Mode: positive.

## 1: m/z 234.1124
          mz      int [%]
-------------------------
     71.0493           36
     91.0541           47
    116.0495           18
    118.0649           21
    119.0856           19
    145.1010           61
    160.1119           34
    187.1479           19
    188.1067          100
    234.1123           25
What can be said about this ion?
Ion formula C13H16NO3+; adduct and structure open. Possibly formed in the source. Retention time: 3.5 min.
Peaks: 71.0493: C4H7O+ | 91.0541: C7H7+ | 116.0495: C8H6N+ | 118.0649: C8H8N+ | 119.0856: C9H11+ | 145.1010: C11H13+ (C2H3NO3 lost) | 160.1119: C11H14N+ (C2H2O3 lost) | 188.1067: C12H14NO+ (CH2O2 lost) | 234.1123: precursor

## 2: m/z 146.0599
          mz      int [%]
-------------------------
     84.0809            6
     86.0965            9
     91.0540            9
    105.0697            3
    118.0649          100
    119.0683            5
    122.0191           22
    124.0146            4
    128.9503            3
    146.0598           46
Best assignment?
Ion formula C9H8NO+; adduct and structure open. Class: Indoles and derivatives. Retention time: 3.1 min.
Peaks: 91.0540: C7H7+ (C2HNO lost) | 118.0649: C8H8N+ (CO lost) | 146.0598: precursor

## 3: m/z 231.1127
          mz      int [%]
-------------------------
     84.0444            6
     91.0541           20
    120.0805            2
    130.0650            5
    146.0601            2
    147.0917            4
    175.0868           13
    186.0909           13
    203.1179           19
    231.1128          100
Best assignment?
Ion formula C13H15N2O2+; adduct and structure open. Retention time: 3.2 min.
Peaks: 84.0444: C4H6NO+ | 91.0541: C7H7+ | 120.0805: C8H10N+ | 130.0650: C9H8N+ | 146.0601: C9H8NO+ (C4H7NO lost) | 147.0917: C9H11N2+ (C4H4O2 lost) | 175.0868: C10H11N2O+ (C3H4O lost) | 186.0909: C12H12NO+ (CH3NO lost) | 203.1179: C12H15N2O+ (CO lost) | 231.1128: precursor

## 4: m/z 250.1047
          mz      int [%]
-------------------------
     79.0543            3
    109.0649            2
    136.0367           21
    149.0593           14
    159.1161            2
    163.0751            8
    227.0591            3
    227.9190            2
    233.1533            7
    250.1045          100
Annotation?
Likely formula C11H17NO4 ([M+Na]+, ion C11H17NNaO4+). Retention time: 3.2 min.
Peaks: 79.0543: C6H7+ | 109.0649: C7H9O+ | 136.0367: C5H7NNaO2+ | 149.0593: C9H9O2+ | 163.0751: C10H11O2+ (CH6NNaO2 lost) | 250.1045: precursor

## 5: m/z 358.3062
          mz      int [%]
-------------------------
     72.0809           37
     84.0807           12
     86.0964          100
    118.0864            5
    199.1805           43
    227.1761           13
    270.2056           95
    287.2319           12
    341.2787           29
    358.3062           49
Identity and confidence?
Likely formula C19H39N3O3 ([M+H]+, ion C19H40N3O3+). Retention time: 3.1 min.
Peaks: 72.0809: C4H10N+ | 84.0807: C5H10N+ | 86.0964: C5H12N+ | 118.0864: C5H12NO2+ | 199.1805: C11H23N2O+ | 227.1761: C12H23N2O2+ | 270.2056: C15H28NO3+ (C4H12N2 lost) | 287.2319: C15H31N2O3+ (C4H9N lost) | 341.2787: C19H37N2O3+ (NH3 lost) | 358.3062: precursor
Candidates for C19H39N3O3 [M+H]+, with the chance of each: NCCCCNCCCNC(=O)CCCCCCCCCCC(=O)O (in silico): 14% | none of these: 86%

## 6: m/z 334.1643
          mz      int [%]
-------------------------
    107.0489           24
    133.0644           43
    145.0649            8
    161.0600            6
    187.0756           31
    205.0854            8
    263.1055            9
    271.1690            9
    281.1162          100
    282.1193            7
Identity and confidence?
Likely formula C18H20O5 ([M+NH4]+, ion C18H24NO5+). Retention time: 3.3 min.
Peaks: 107.0489: C7H7O+ | 133.0644: C9H9O+ | 145.0649: C10H9O+ | 161.0600: C10H9O2+ | 187.0756: C12H11O2+ | 205.0854: C12H13O3+ | 263.1055: C18H15O2+ (H9NO3 lost) | 281.1162: C18H17O3+ (2 H2O + NH3 lost)

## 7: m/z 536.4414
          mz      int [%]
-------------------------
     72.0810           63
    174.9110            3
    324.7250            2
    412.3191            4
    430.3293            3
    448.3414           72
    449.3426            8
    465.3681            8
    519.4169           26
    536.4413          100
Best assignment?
Ion formula C31H58N3O4+; adduct and structure open. Class: Steroids and steroid derivatives. Retention time: 3.3 min.
Peaks: 72.0810: C4H10N+ | 448.3414: C27H46NO4+ (C4H12N2 lost) | 465.3681: C27H49N2O4+ (C4H9N lost) | 519.4169: C31H55N2O4+ (NH3 lost) | 536.4413: precursor

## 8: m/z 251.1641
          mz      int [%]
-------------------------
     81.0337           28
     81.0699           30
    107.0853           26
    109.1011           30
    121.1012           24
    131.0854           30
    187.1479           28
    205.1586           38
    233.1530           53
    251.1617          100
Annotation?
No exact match. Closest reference: FA 18:2;O3 ([M+H-2H2O]+ 293.2111), shifted by -42.0470 (-C3H6). Ion formula C15H23O3+. The scaffold is a hypothesis. Retention time: 3.5 min.
Peaks: 81.0337: C5H5O+ | 81.0699: C6H9+ | 107.0853: C8H11+ | 109.1011: C8H13+ | 121.1012: C9H13+ | 131.0854: C10H11+ | 187.1479: C14H19+ (CH2O2 + H2O lost) | 205.1586: C14H21O+ (CH2O2 lost) | 233.1530: C15H21O2+ (H2O lost) | 251.1617: precursor

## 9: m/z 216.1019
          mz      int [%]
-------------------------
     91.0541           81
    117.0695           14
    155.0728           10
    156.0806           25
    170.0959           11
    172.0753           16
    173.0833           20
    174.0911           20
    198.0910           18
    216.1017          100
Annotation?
Ion formula C13H14NO2+; adduct and structure open. Retention time: 3.5 min.
Peaks: 91.0541: C7H7+ | 117.0695: C9H9+ (C4H5NO2 lost) | 155.0728: C11H9N+• | 156.0806: C11H10N+ (C2H4O2 lost) | 170.0959: C12H12N+ (CH2O2 lost) | 172.0753: C11H10NO+ (C2H4O lost) | 173.0833: C11H11NO+• | 174.0911: C11H12NO+ (C2H2O lost) | 198.0910: C13H12NO+ (H2O lost) | 216.1017: precursor

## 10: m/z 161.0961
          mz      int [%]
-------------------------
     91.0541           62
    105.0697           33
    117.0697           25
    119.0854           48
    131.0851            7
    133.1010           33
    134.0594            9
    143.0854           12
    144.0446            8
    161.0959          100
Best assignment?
Ion formula C11H13O+; adduct and structure open. Retention time: 2.8 min.
Peaks: 91.0541: C7H7+ (C4H6O lost) | 105.0697: C8H9+ (C3H4O lost) | 117.0697: C9H9+ (C2H4O lost) | 119.0854: C9H11+ (C2H2O lost) | 131.0851: C10H11+ (CH2O lost) | 133.1010: C10H13+ (CO lost) | 143.0854: C11H11+ (H2O lost) | 161.0959: precursor

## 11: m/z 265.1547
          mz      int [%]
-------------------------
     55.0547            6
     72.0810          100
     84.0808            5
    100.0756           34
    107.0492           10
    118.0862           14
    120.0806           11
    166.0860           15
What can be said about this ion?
Likely formula C14H20N2O3 ([M+H]+, ion C14H21N2O3+). Class: Carboxylic acids and derivatives. Retention time: 2.8 min.
Peaks: 55.0547: C4H7+ | 72.0810: C4H10N+ | 84.0808: C5H10N+ | 100.0756: C5H10NO+ | 107.0492: C7H7O+ | 118.0862: C5H12NO2+ | 120.0806: C8H10N+ | 166.0860: C9H12NO2+ (C5H9NO lost)
Candidates for C14H20N2O3 [M+H]+, with the chance of each: Valylphenylalanine, CC(C)C(N)C(=O)NC(Cc1ccccc1)C(=O)O: 39% | none of these: 61%

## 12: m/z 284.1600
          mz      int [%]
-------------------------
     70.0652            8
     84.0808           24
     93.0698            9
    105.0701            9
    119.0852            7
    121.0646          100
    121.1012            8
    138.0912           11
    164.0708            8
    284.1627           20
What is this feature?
C13H22N3O4+ fits the precursor and fragments; [M+H]+ of C13H21N3O4. Structure not assigned. Retention time: 3.1 min.
Peaks: 70.0652: C4H8N+ | 84.0808: C5H10N+ | 93.0698: C7H9+ | 105.0701: C8H9+ | 119.0852: C9H11+ | 121.0646: C8H9O+ | 121.1012: C9H13+ | 138.0912: C8H12NO+ | 164.0708: C9H10NO2+ | 284.1627: precursor

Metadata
Sample origin: Mus musculus
Acquired on: Q Exactive
Treatment: BBS (control)
Sleep: ad libitum
Strain: C57BL/6N
Latitude and longitude as deposited: 42.06 N, 87.67 W
Material: stool
Extract: methanol-water (1:1)
Time: pre sleep deprivation
Method: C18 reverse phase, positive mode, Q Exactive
Dataset: ONR Primary - Stool
Tags: sleep, GNPS, ONR, Stool, Metabolomics
Accession: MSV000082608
